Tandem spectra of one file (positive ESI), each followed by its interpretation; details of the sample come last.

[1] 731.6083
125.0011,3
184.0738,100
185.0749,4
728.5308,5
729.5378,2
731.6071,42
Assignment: Level 3: SM 36:1;O2 | C41H83N2O6P | [M+H]+. Only the total of carbons and double bonds is known. Elutes at 587 s.

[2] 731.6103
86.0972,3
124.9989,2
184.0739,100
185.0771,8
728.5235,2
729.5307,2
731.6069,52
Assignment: Ion formula C41H84N2O6P+; adduct and structure open. Likely class: Sphingolipids. Elutes at 589 s.

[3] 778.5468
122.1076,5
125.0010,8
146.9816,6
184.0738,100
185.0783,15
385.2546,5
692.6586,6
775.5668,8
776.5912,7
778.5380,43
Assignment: No confident match or formula. Elutes at 602 s.

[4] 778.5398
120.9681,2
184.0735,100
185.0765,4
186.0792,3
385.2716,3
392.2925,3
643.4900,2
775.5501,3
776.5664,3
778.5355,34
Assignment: Fragments are those of a phosphatidylcholine. Mass fits PC 36:6, C44H76NO8P, as [M+H]+. Elutes at 604 s.
Peaks:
  778.5355: C44H77NO8P+ (precursor)
  184.0735: C5H15NO4P+

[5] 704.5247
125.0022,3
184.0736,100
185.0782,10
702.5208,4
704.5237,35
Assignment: Fragments are those of a phosphatidylcholine. Mass fits PC 30:1, C38H74NO8P, as [M+H]+. Elutes at 613 s.
Peaks:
  184.0736: C5H15NO4P+

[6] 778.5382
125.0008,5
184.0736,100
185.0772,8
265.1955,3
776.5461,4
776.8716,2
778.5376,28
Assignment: PC 36:6, C44H76NO8P, [M+H]+; phosphatidylcholine by its class-specific fragments. Elutes at 605 s.

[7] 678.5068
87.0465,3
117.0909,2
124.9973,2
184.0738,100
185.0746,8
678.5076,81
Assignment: [M+H]+ of PC 28:0, C36H72NO8P (rule-based lipid annotation). Elutes at 601 s.

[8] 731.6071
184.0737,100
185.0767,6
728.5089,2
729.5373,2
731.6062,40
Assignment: [M+H]+ of SM 36:1;O2, C41H83N2O6P (rule-based lipid annotation). Only the total of carbons and double bonds is known. Elutes at 588 s.

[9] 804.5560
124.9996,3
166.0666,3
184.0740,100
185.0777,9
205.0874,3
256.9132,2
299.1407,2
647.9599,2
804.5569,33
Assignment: Level 3: PC 38:7 | C46H78NO8P | [M+H]+. Elutes at 615 s.

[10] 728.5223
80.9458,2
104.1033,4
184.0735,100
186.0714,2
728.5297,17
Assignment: Fragments are those of a phosphatidylcholine. Mass fits PC 32:3, C40H74NO8P, as [M+H]+. Only the total of carbons and double bonds is known. Elutes at 605 s.
Peaks:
  184.0735: C5H15NO4P+

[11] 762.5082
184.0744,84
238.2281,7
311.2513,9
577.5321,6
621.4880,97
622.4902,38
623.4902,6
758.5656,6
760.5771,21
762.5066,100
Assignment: Ion formula C43H73NO8P+; adduct and structure open. Elutes at 607 s.
Peaks:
  762.5066: C43H73NO8P+ (precursor)
  621.4880: C41H65O4+
  577.5321: C41H69O+
  184.0744: C12H10NO+

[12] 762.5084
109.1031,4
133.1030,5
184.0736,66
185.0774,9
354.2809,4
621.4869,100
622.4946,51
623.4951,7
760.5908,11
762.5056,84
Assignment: Ion formula C43H73NO8P+; adduct and structure open. Likely class: Glycerophospholipids. Elutes at 605 s.
Peaks:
  762.5056: C43H73NO8P+ (precursor)
  622.4946: C37H69NO4P+
  621.4869: C41H65O4+
  184.0736: C5H15NO4P+

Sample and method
Sample origin: Mus musculus
Acquired on: maXis
Health: autism spectrum disorder model
Dataset: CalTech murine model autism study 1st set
